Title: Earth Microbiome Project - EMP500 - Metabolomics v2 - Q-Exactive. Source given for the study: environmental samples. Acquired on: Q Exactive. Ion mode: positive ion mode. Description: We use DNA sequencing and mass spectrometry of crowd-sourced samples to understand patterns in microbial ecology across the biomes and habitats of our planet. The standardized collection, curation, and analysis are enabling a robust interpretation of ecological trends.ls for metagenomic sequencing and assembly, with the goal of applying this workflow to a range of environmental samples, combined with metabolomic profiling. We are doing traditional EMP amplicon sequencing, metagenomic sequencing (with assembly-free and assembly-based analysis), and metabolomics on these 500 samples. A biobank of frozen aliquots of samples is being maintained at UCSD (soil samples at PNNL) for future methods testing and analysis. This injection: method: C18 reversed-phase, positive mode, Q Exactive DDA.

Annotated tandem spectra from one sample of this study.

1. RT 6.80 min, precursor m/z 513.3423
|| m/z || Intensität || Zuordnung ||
|| 55.055 || 8.0 || C4H7+ ||
|| 57.070 || 69.4 || C4H9+ ||
|| 58.074 || 7.0 ||  ||
|| 67.055 || 6.7 || C5H7+ ||
|| 69.070 || 5.1 || C5H9+ ||
|| 71.086 || 35.4 || C5H11+ ||
|| 72.089 || 6.2 ||  ||
|| 73.065 || 4.8 || C4H9O+ ||
|| 81.070 || 4.8 || C6H9+ ||
|| 83.086 || 9.1 || C6H11+ ||
|| 85.101 || 26.4 || C6H13+ ||
|| 86.105 || 8.2 ||  ||
|| 87.044 || 4.2 || C4H7O2+ ||
|| 89.060 || 100.0 ||  ||
|| 90.063 || 17.2 ||  ||
|| 97.101 || 30.1 || C7H13+ ||
|| 99.117 || 4.9 || C7H15+ ||
|| 107.086 || 7.9 || C8H11+ ||
|| 109.101 || 7.0 || C8H13+ ||
|| 117.091 || 4.2 || C6H13O2+ ||
|| 125.096 || 35.2 || C8H13O+ ||
|| 127.112 || 14.2 || C8H15O+ ||
|| 133.086 || 58.0 ||  ||
|| 134.089 || 15.3 ||  ||
|| 143.107 || 5.4 || C8H15O2+ ||
|| 153.091 || 9.9 || C9H13O2+ ||
|| 171.101 || 6.8 || C9H15O3+ ||
|| 177.112 || 15.2 ||  ||
|| 178.115 || 5.6 ||  ||
|| 189.112 || 33.6 || C9H17O4+ ||
|| 227.128 || 6.4 || C12H19O4+ ||
|| 327.201 || 6.6 || C14H31O8+ ||
|| 328.205 || 6.7 ||  ||
|| 369.227 || 10.3 || C20H33O6+ ||
|| 496.393 || 8.0 ||  ||
|| 513.346 || 13.8 || C28H49O8+ precursor ||
Call: Ion formula C28H49O8+; adduct and structure open. This ion alone may not settle the call. (p = 0.91)

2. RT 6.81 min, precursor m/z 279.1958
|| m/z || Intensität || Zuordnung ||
|| 55.055 || 8.6 || C4H7+ ||
|| 57.070 || 11.6 || C4H9+ ||
|| 67.055 || 58.8 || C5H7+ ||
|| 69.070 || 13.5 || C5H9+ ||
|| 71.086 || 5.8 || C5H11+ ||
|| 79.054 || 8.4 || C6H7+ ||
|| 81.070 || 81.2 || C6H9+ ||
|| 83.086 || 9.8 || C6H11+ ||
|| 85.065 || 4.7 || C5H9O+ ||
|| 91.054 || 4.3 || C7H7+ ||
|| 93.070 || 14.1 || C7H9+ ||
|| 95.086 || 100.0 || C7H11+ ||
|| 97.065 || 4.3 || C6H9O+ ||
|| 97.101 || 5.9 || C7H13+ ||
|| 99.080 || 4.6 || C6H11O+ ||
|| 105.070 || 4.9 || C8H9+ ||
|| 107.086 || 12.7 || C8H11+ ||
|| 109.101 || 64.8 || C8H13+ ||
|| 119.085 || 6.3 || C9H11+ ||
|| 121.101 || 14.7 || C9H13+ ||
|| 123.117 || 23.6 || C9H15+ ||
|| 125.096 || 7.2 ||  ||
|| 131.085 || 4.7 || C10H11+ ||
|| 133.101 || 8.0 || C10H13+ ||
|| 135.117 || 11.7 || C10H15+ ||
|| 137.096 || 45.1 || C9H13O+ ||
|| 137.132 || 8.1 || C10H17+ ||
|| 145.101 || 5.0 || C11H13+ ||
|| 147.117 || 5.7 || C11H15+ ||
|| 149.132 || 5.2 || C11H17+ ||
|| 159.117 || 4.7 || C12H15+ ||
|| 163.112 || 6.0 || C11H15O+ ||
|| 169.122 || 7.7 ||  ||
|| 173.132 || 5.2 || C13H17+ ||
|| 261.221 || 7.3 ||  ||
|| 279.196 || 17.6 || C17H27O3+ precursor ||
Call: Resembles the [M+H-H2O]+ spectrum of FA 17:2;O (m/z 265.2162); the precursor differs by +O -H2. (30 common, 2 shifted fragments) Ion formula C17H27O3+. Suggests CH2 oxidized to a carbonyl. Treat the relationship as a lead only.

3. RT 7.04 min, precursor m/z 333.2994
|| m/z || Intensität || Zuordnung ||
|| 55.055 || 1.3 ||  ||
|| 57.070 || 100.0 || C4H9+ ||
|| 69.070 || 4.3 || C5H9+ ||
|| 71.086 || 96.0 || C5H11+ ||
|| 81.070 || 1.2 ||  ||
|| 83.086 || 2.0 ||  ||
|| 85.101 || 61.2 || C6H13+ ||
|| 89.060 || 77.2 ||  ||
|| 93.070 || 1.1 ||  ||
|| 95.085 || 1.7 ||  ||
|| 97.101 || 1.5 ||  ||
|| 99.117 || 4.6 || C7H15+ ||
|| 107.070 || 5.8 || C4H11O3+ ||
|| 111.116 || 1.1 ||  ||
|| 113.132 || 2.3 ||  ||
|| 127.148 || 1.2 ||  ||
|| 133.086 || 15.2 ||  ||
|| 151.096 || 38.4 || C6H15O4+ ||
|| 333.302 || 1.3 || C19H41O4+ precursor ||
Call: Ion formula C19H41O4+; adduct and structure open. Likely class: Organooxygen compounds. (p = 1.00)

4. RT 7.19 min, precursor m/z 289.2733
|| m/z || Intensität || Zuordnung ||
|| 57.070 || 100.0 || C4H9+ ||
|| 71.086 || 99.6 || C5H11+ ||
|| 81.070 || 4.6 || C6H9+ ||
|| 85.101 || 58.8 || C6H13+ ||
|| 89.060 || 36.4 ||  ||
|| 93.070 || 8.0 || C7H9+ ||
|| 95.085 || 5.7 || C7H11+ ||
|| 107.070 || 38.3 || C4H11O3+ ||
|| 107.085 || 5.3 || C8H11+ ||
|| 109.101 || 9.4 || C8H13+ ||
|| 116.054 || 4.9 ||  ||
|| 119.085 || 6.7 ||  ||
|| 121.101 || 5.5 || C9H13+ ||
|| 135.080 || 5.3 ||  ||
|| 151.036 || 4.5 ||  ||
|| 173.132 || 4.8 ||  ||
|| 184.063 || 4.4 ||  ||
|| 271.169 || 6.7 ||  ||
Call: Ion C17H37O3+, likely [M+H]+ of C17H36O3; structure open. (p = 0.98).
Chance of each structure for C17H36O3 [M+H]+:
  2-(2-tridecoxyethoxy)ethanol, CCCCCCCCCCCCCOCCOCCO 30%
  2-[2-(11-methyldodecoxy)ethoxy]ethanol, CC(C)CCCCCCCCCCOCCOCCO 4%
  not listed 66%

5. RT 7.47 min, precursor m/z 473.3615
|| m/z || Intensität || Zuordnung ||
|| 67.055 || 2.5 ||  ||
|| 69.070 || 3.6 ||  ||
|| 81.070 || 3.2 ||  ||
|| 83.049 || 2.5 ||  ||
|| 93.070 || 5.8 || C7H9+ ||
|| 95.086 || 5.6 || C7H11+ ||
|| 97.064 || 2.4 ||  ||
|| 97.101 || 2.3 ||  ||
|| 105.070 || 4.8 || C8H9+ ||
|| 107.085 || 83.1 || C8H11+ ||
|| 109.101 || 8.5 || C8H13+ ||
|| 119.085 || 3.5 ||  ||
|| 121.101 || 13.4 || C9H13+ ||
|| 123.117 || 2.6 ||  ||
|| 125.096 || 6.6 || C8H13O+ ||
|| 127.112 || 6.8 || C8H15O+ ||
|| 133.101 || 4.4 || C10H13+ ||
|| 135.117 || 4.8 || C10H15+ ||
|| 145.101 || 3.4 ||  ||
|| 147.117 || 3.8 ||  ||
|| 149.096 || 17.4 || C10H13O+ ||
|| 149.132 || 3.4 ||  ||
|| 151.112 || 5.6 || C10H15O+ ||
|| 159.117 || 2.6 ||  ||
|| 161.132 || 3.0 ||  ||
|| 165.127 || 2.8 ||  ||
|| 167.107 || 100.0 || C10H15O2+ ||
|| 171.117 || 2.5 ||  ||
|| 173.132 || 2.7 ||  ||
|| 175.148 || 3.3 ||  ||
|| 193.158 || 2.5 ||  ||
|| 199.150 || 2.3 ||  ||
|| 225.163 || 2.4 ||  ||
|| 237.018 || 2.5 ||  ||
|| 437.348 || 2.6 ||  ||
|| 455.352 || 5.4 || C30H47O3+ (H2O lost) ||
Call: Ion formula C30H49O4+; adduct and structure open. (p = 1.00)

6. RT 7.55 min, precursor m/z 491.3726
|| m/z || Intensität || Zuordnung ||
|| 55.055 || 13.1 || C4H7+ ||
|| 57.070 || 20.5 || C4H9+ ||
|| 59.050 || 18.9 || C3H7O+ ||
|| 67.054 || 46.4 || C5H7+ ||
|| 69.070 || 16.6 || C5H9+ ||
|| 71.049 || 17.7 || C4H7O+ ||
|| 79.054 || 17.6 || C6H7+ ||
|| 81.070 || 55.9 || C6H9+ ||
|| 83.085 || 30.2 || C6H11+ ||
|| 93.070 || 33.0 || C7H9+ ||
|| 95.086 || 54.5 || C7H11+ ||
|| 97.065 || 13.4 || C6H9O+ ||
|| 99.080 || 17.9 || C6H11O+ ||
|| 105.070 || 22.9 || C8H9+ ||
|| 107.085 || 62.2 || C8H11+ ||
|| 109.101 || 100.0 || C8H13+ ||
|| 111.080 || 15.2 || C7H11O+ ||
|| 119.085 || 26.3 || C9H11+ ||
|| 121.101 || 40.6 || C9H13+ ||
|| 123.117 || 27.4 || C9H15+ ||
|| 125.059 || 18.1 || C7H9O2+ ||
|| 125.096 || 21.4 || C8H13O+ ||
|| 127.112 || 25.5 || C8H15O+ ||
|| 133.101 || 31.9 || C10H13+ ||
|| 135.080 || 20.3 || C9H11O+ ||
|| 145.101 || 24.2 || C11H13+ ||
|| 147.117 || 24.8 || C11H15+ ||
|| 149.097 || 51.3 || C10H13O+ ||
|| 149.132 || 32.3 || C11H17+ ||
|| 163.111 || 32.8 || C11H15O+ ||
|| 167.106 || 15.7 || C10H15O2+ ||
|| 187.148 || 13.1 || C14H19+ ||
|| 209.117 || 35.6 || C12H17O3+ ||
|| 211.169 || 14.5 || C13H23O2+ ||
|| 339.248 || 15.9 ||  ||
|| 473.360 || 20.6 ||  ||
Call: Ion formula C30H51O5+; adduct and structure open. (p = 1.00)

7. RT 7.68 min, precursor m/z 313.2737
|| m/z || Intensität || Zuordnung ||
|| 55.055 || 9.5 || C4H7+ ||
|| 57.034 || 22.9 || C3H5O+ ||
|| 57.070 || 87.8 || C4H9+ ||
|| 67.055 || 16.8 || C5H7+ ||
|| 69.070 || 18.8 || C5H9+ ||
|| 71.086 || 66.9 || C5H11+ ||
|| 81.070 || 30.9 || C6H9+ ||
|| 83.086 || 24.5 || C6H11+ ||
|| 85.101 || 47.0 || C6H13+ ||
|| 89.060 || 7.1 ||  ||
|| 93.070 || 4.3 || C7H9+ ||
|| 95.085 || 48.4 || C7H11+ ||
|| 97.101 || 13.6 || C7H13+ ||
|| 103.075 || 4.7 || C5H11O2+ ||
|| 107.086 || 4.3 || C8H11+ ||
|| 109.101 || 26.4 || C8H13+ ||
|| 111.080 || 8.8 ||  ||
|| 111.117 || 3.2 || C8H15+ ||
|| 117.091 || 3.8 || C6H13O2+ ||
|| 119.085 || 4.0 || C9H11+ ||
|| 121.101 || 4.2 || C9H13+ ||
|| 123.117 || 10.6 || C9H15+ ||
|| 133.101 || 6.5 || C10H13+ ||
|| 135.117 || 5.0 || C10H15+ ||
|| 145.101 || 3.5 || C11H13+ ||
|| 149.132 || 3.6 || C11H17+ ||
|| 157.101 || 3.5 ||  ||
|| 159.116 || 3.8 || C12H15+ ||
|| 173.133 || 4.2 ||  ||
|| 187.149 || 4.2 ||  ||
|| 189.163 || 4.6 ||  ||
|| 239.237 || 5.2 || C16H31O+ (C3H6O2 lost) ||
|| 255.211 || 3.5 ||  ||
|| 257.248 || 6.7 || C16H33O2+ (C3H4O lost) ||
|| 295.242 || 15.8 ||  ||
|| 313.277 || 100.0 || C19H37O3+ precursor ||
Call: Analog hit: MG 12:0 | [M+H-H2O]+ | delta +56.0626 | +C4H8. (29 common, 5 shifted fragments) Ion formula C19H37O3+. Probably C4H8 more (longer chain); the site is not known.

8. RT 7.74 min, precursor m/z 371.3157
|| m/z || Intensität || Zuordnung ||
|| 55.055 || 3.9 ||  ||
|| 57.070 || 17.5 || C4H9+ ||
|| 59.050 || 1.7 ||  ||
|| 67.055 || 6.7 || C5H7+ ||
|| 69.070 || 29.7 || C5H9+ ||
|| 71.049 || 1.8 ||  ||
|| 71.086 || 11.7 || C5H11+ ||
|| 73.029 || 1.6 ||  ||
|| 79.055 || 3.1 ||  ||
|| 81.070 || 10.7 || C6H9+ ||
|| 83.086 || 5.5 || C6H11+ ||
|| 85.065 || 9.4 || C5H9O+ ||
|| 85.101 || 6.7 || C6H13+ ||
|| 89.060 || 1.7 ||  ||
|| 95.086 || 13.8 || C7H11+ ||
|| 97.065 || 100.0 || C6H9O+ ||
|| 97.101 || 6.1 || C7H13+ ||
|| 107.085 || 1.2 ||  ||
|| 109.101 || 11.9 || C8H13+ ||
|| 115.075 || 26.0 || C6H11O2+ ||
|| 123.117 || 4.6 || C9H15+ ||
|| 125.060 || 4.0 ||  ||
|| 125.096 || 3.8 ||  ||
|| 125.133 || 1.3 ||  ||
|| 133.101 || 1.7 ||  ||
|| 135.116 || 1.8 ||  ||
|| 137.132 || 3.0 ||  ||
|| 143.071 || 1.6 ||  ||
|| 189.112 || 2.9 ||  ||
|| 203.177 || 1.3 ||  ||
|| 221.224 || 1.2 ||  ||
|| 239.237 || 5.1 || C16H31O+ ||
Call: Ion C22H43O4+, likely [M+H]+ of C22H42O4; structure open. (p = 0.87)

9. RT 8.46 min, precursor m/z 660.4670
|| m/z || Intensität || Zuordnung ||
|| 55.055 || 9.0 || C4H7+ ||
|| 57.070 || 10.5 || C4H9+ ||
|| 67.055 || 6.3 || C5H7+ ||
|| 69.034 || 3.2 ||  ||
|| 69.070 || 5.9 || C5H9+ ||
|| 71.086 || 7.7 || C5H11+ ||
|| 81.070 || 7.7 || C6H9+ ||
|| 83.086 || 13.9 || C6H11+ ||
|| 85.101 || 5.6 || C6H13+ ||
|| 93.070 || 5.1 || C7H9+ ||
|| 95.085 || 5.7 || C7H11+ ||
|| 97.101 || 44.6 || C7H13+ ||
|| 107.086 || 10.9 || C8H11+ ||
|| 109.101 || 6.8 || C8H13+ ||
|| 125.096 || 60.3 || C8H13O+ ||
|| 153.091 || 8.5 || C9H13O2+ ||
|| 171.101 || 16.3 || C9H15O3+ ||
|| 189.112 || 52.9 || C9H17O4+ ||
|| 227.128 || 100.0 || C12H19O4+ ||
|| 245.137 || 5.6 ||  ||
|| 397.222 || 47.9 ||  ||
|| 415.233 || 32.6 || C21H35O8+ ||
|| 455.336 || 38.7 || C26H47O6+ ||
Call: Ion C35H66NO10+, likely [M+NH4]+ of C35H62O10; structure open. (p = 0.97)

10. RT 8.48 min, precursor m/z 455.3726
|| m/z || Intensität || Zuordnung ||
|| 55.019 || 2.9 ||  ||
|| 55.055 || 52.0 || C4H7+ ||
|| 57.034 || 4.2 || C3H5O+ ||
|| 57.070 || 66.4 || C4H9+ ||
|| 67.055 || 27.1 || C5H7+ ||
|| 69.034 || 3.9 ||  ||
|| 69.070 || 29.5 || C5H9+ ||
|| 71.086 || 54.3 || C5H11+ ||
|| 79.054 || 29.7 || C6H7+ ||
|| 81.070 || 48.5 || C6H9+ ||
|| 83.049 || 5.2 || C5H7O+ ||
|| 83.086 || 55.2 || C6H11+ ||
|| 85.065 || 3.5 ||  ||
|| 85.101 || 37.8 || C6H13+ ||
|| 93.070 || 3.7 ||  ||
|| 95.085 || 56.5 || C7H11+ ||
|| 97.101 || 100.0 || C7H13+ ||
|| 101.096 || 3.2 ||  ||
|| 107.086 || 34.6 || C8H11+ ||
|| 109.101 || 31.0 || C8H13+ ||
|| 111.117 || 5.3 || C8H15+ ||
|| 121.102 || 2.6 ||  ||
|| 123.117 || 15.5 || C9H15+ ||
|| 125.096 || 87.3 || C8H13O+ ||
|| 125.133 || 3.2 ||  ||
|| 137.133 || 5.6 || C10H17+ ||
|| 143.107 || 19.3 || C8H15O2+ ||
|| 151.149 || 2.5 ||  ||
|| 165.165 || 3.3 ||  ||
|| 189.113 || 4.2 || C9H17O4+ ||
|| 199.133 || 15.1 || C11H19O3+ ||
|| 239.237 || 29.3 || C16H31O+ ||
|| 313.276 || 8.6 ||  ||
|| 437.347 || 2.4 ||  ||
|| 447.348 || 3.2 ||  ||
|| 455.376 || 73.8 || C27H51O5+ precursor ||
Call: Ion formula probably C27H51O5+. (p = 0.88)

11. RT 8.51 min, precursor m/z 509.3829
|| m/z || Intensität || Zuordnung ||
|| 55.055 || 45.0 || C4H7+ ||
|| 57.070 || 19.2 || C4H9+ ||
|| 67.055 || 30.9 || C5H7+ ||
|| 69.034 || 4.4 || C4H5O+ ||
|| 69.070 || 34.9 || C5H9+ ||
|| 71.086 || 6.4 || C5H11+ ||
|| 75.956 || 3.9 ||  ||
|| 79.054 || 11.9 || C6H7+ ||
|| 81.070 || 52.7 || C6H9+ ||
|| 83.086 || 57.9 || C6H11+ ||
|| 85.065 || 4.8 || C5H9O+ ||
|| 85.101 || 4.7 || C6H13+ ||
|| 89.060 || 7.3 ||  ||
|| 93.070 || 17.6 || C7H9+ ||
|| 95.049 || 4.6 || C6H7O+ ||
|| 95.085 || 35.9 || C7H11+ ||
|| 97.065 || 4.4 || C6H9O+ ||
|| 97.101 || 99.7 || C7H13+ ||
|| 107.085 || 27.5 || C8H11+ ||
|| 109.065 || 4.4 || C7H9O+ ||
|| 109.101 || 25.5 || C8H13+ ||
|| 111.117 || 6.4 || C8H15+ ||
|| 121.101 || 21.1 || C9H13+ ||
|| 123.116 || 4.2 || C9H15+ ||
|| 125.096 || 100.0 || C8H13O+ ||
|| 135.080 || 11.7 || C9H11O+ ||
|| 135.117 || 15.9 || C10H15+ ||
|| 139.112 || 4.8 || C9H15O+ ||
|| 149.132 || 10.0 || C11H17+ ||
|| 151.148 || 4.7 || C11H19+ ||
|| 153.091 || 8.7 || C9H13O2+ ||
|| 171.102 || 13.4 || C9H15O3+ ||
|| 189.112 || 68.3 || C9H17O4+ ||
|| 227.128 || 36.7 || C12H19O4+ ||
|| 265.252 || 9.8 || C18H33O+ ||
|| 509.386 || 71.2 || C30H53O6+ precursor ||
Call: Ion formula probably C30H53O6+. (p = 0.59)

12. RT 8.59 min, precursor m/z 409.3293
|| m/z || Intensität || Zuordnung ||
|| 57.070 || 26.1 || C4H9+ ||
|| 67.055 || 8.5 || C5H7+ ||
|| 69.070 || 9.7 || C5H9+ ||
|| 71.086 || 20.6 || C5H11+ ||
|| 81.070 || 22.5 || C6H9+ ||
|| 83.086 || 6.5 || C6H11+ ||
|| 84.997 || 4.6 ||  ||
|| 85.101 || 10.9 || C6H13+ ||
|| 87.081 || 5.1 || C5H11O+ ||
|| 91.054 || 6.9 || C7H7+ ||
|| 93.070 || 18.7 || C7H9+ ||
|| 95.049 || 58.8 || C6H7O+ ||
|| 95.085 || 12.3 || C7H11+ ||
|| 97.065 || 7.3 || C6H9O+ ||
|| 105.070 || 5.0 || C8H9+ ||
|| 107.085 || 10.3 || C8H11+ ||
|| 109.065 || 7.5 || C7H9O+ ||
|| 109.101 || 15.0 || C8H13+ ||
|| 111.080 || 100.0 || C7H11O+ ||
|| 133.101 || 6.1 || C10H13+ ||
|| 135.080 || 22.3 || C9H11O+ ||
|| 135.116 || 6.5 || C10H15+ ||
|| 143.869 || 5.7 ||  ||
|| 145.101 || 7.1 || C11H13+ ||
|| 147.116 || 8.2 || C11H15+ ||
|| 151.076 || 6.6 || C9H11O2+ ||
|| 153.091 || 71.9 || C9H13O2+ ||
|| 159.116 || 6.5 || C12H15+ ||
|| 170.015 || 5.2 ||  ||
|| 173.096 || 5.2 || C12H13O+ ||
|| 177.091 || 5.2 || C11H13O2+ ||
Call: Ion formula C25H45O4+; adduct and structure open. (p = 0.95)

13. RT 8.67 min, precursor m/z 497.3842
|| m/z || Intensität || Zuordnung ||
|| 55.055 || 25.1 || C4H7+ ||
|| 57.070 || 58.5 || C4H9+ ||
|| 67.054 || 31.7 || C5H7+ ||
|| 69.034 || 5.5 || C4H5O+ ||
|| 69.070 || 44.5 || C5H9+ ||
|| 71.086 || 52.2 || C5H11+ ||
|| 79.055 || 11.4 || C6H7+ ||
|| 81.070 || 64.8 || C6H9+ ||
|| 83.049 || 10.3 || C5H7O+ ||
|| 83.086 || 42.0 || C6H11+ ||
|| 85.065 || 6.3 || C5H9O+ ||
|| 85.101 || 25.1 || C6H13+ ||
|| 93.070 || 22.0 || C7H9+ ||
|| 95.086 || 56.4 || C7H11+ ||
|| 97.065 || 14.0 || C6H9O+ ||
|| 97.101 || 77.5 || C7H13+ ||
|| 107.085 || 11.3 || C8H11+ ||
|| 109.101 || 38.9 || C8H13+ ||
|| 111.117 || 12.2 || C8H15+ ||
|| 121.101 || 54.0 || C9H13+ ||
|| 123.117 || 15.7 || C9H15+ ||
|| 125.096 || 57.5 || C8H13O+ ||
|| 131.085 || 9.1 || C10H11+ ||
|| 135.081 || 6.3 || C9H11O+ ||
|| 137.132 || 5.6 || C10H17+ ||
|| 139.112 || 81.2 || C9H15O+ ||
|| 149.096 || 7.6 || C10H13O+ ||
|| 185.117 || 9.6 || C10H17O3+ ||
|| 189.112 || 17.6 || C9H17O4+ ||
|| 203.128 || 52.1 || C10H19O4+ ||
|| 227.127 || 8.1 || C12H19O4+ ||
|| 241.143 || 19.7 || C13H21O4+ ||
|| 381.275 || 10.2 ||  ||
|| 386.023 || 5.7 ||  ||
|| 439.319 || 6.2 ||  ||
|| 497.384 || 100.0 || C29H53O6+ precursor ||
Call: Formula only (level 4): C29H52O6, [M+H]+.

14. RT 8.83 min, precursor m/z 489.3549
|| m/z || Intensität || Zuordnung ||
|| 88.116 || 3.5 ||  ||
|| 215.104 || 5.7 || C12H16NaO2+ ||
|| 233.115 || 22.3 || C12H18NaO3+ ||
|| 235.131 || 5.8 || C12H20NaO3+ ||
|| 363.287 || 4.3 || C21H40NaO3+ ||
|| 471.345 || 18.9 || C28H48NaO4+ (H2O lost) ||
|| 489.355 || 100.0 || C28H50NaO5+ precursor ||
Call: Ion C28H50NaO5+, likely [M+Na]+ of C28H50O5; structure open. (p = 0.97)

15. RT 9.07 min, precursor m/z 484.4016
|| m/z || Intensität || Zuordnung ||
|| 55.055 || 21.1 || C4H7+ ||
|| 57.070 || 9.8 || C4H9+ ||
|| 67.055 || 8.7 || C5H7+ ||
|| 69.070 || 7.7 || C5H9+ ||
|| 71.086 || 8.2 || C5H11+ ||
|| 72.089 || 6.0 ||  ||
|| 79.054 || 13.3 || C6H7+ ||
|| 81.070 || 10.4 || C6H9+ ||
|| 83.086 || 13.0 || C6H11+ ||
|| 85.065 || 36.6 || C5H9O+ ||
|| 93.070 || 6.9 || C7H9+ ||
|| 93.859 || 4.6 ||  ||
|| 95.085 || 14.1 || C7H11+ ||
|| 97.101 || 7.8 || C7H13+ ||
|| 99.044 || 100.0 || C5H7O2+ ||
|| 101.060 || 34.9 || C5H9O2+ ||
|| 105.070 || 6.7 || C8H9+ ||
|| 107.086 || 7.9 || C8H11+ ||
|| 113.060 || 37.8 || C6H9O2+ ||
|| 119.086 || 4.3 || C9H11+ ||
|| 125.059 || 7.0 || C7H9O2+ ||
|| 125.096 || 9.9 || C8H13O+ ||
|| 129.055 || 13.7 || C6H9O3+ ||
|| 131.071 || 5.5 || C6H11O3+ ||
|| 133.101 || 48.8 || C10H13+ ||
|| 147.117 || 21.3 || C11H15+ ||
|| 151.112 || 16.9 || C10H15O+ ||
|| 157.102 || 10.5 || C12H13+ ||
|| 165.127 || 12.4 || C11H17O+ ||
|| 175.112 || 68.1 || C12H15O+ ||
|| 193.122 || 76.3 || C12H17O2+ ||
|| 211.133 || 74.2 || C12H19O3+ ||
|| 320.221 || 4.7 ||  ||
|| 465.393 || 5.4 ||  ||
|| 484.395 || 28.1 || C28H54NO5+ precursor ||
Call: Ion C28H54NO5+, likely [M+NH4]+ of C28H50O5; structure open. (p = 0.95)

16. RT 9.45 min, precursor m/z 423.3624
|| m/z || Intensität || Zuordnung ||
|| 51.956 || 5.1 ||  ||
|| 81.070 || 6.5 || C6H9+ ||
|| 93.070 || 7.5 || C7H9+ ||
|| 95.086 || 15.9 || C7H11+ ||
|| 107.086 || 12.8 || C8H11+ ||
|| 109.101 || 11.4 || C8H13+ ||
|| 111.117 || 5.6 || C8H15+ ||
|| 121.101 || 15.4 || C9H13+ ||
|| 123.117 || 7.4 || C9H15+ ||
|| 135.117 || 7.2 || C10H15+ ||
|| 137.132 || 9.1 || C10H17+ ||
|| 149.133 || 11.1 || C11H17+ ||
|| 189.164 || 7.6 || C14H21+ ||
|| 200.942 || 6.5 ||  ||
|| 203.144 || 8.9 || C14H19O+ ||
|| 241.195 || 9.6 || C18H25+ ||
|| 285.222 || 8.7 || C20H29O+ ||
|| 309.802 || 6.3 ||  ||
|| 405.348 || 8.4 ||  ||
|| 423.362 || 100.0 || C30H47O+ precursor ||
Call: Ion formula probably C30H47O+. (p = 0.88)
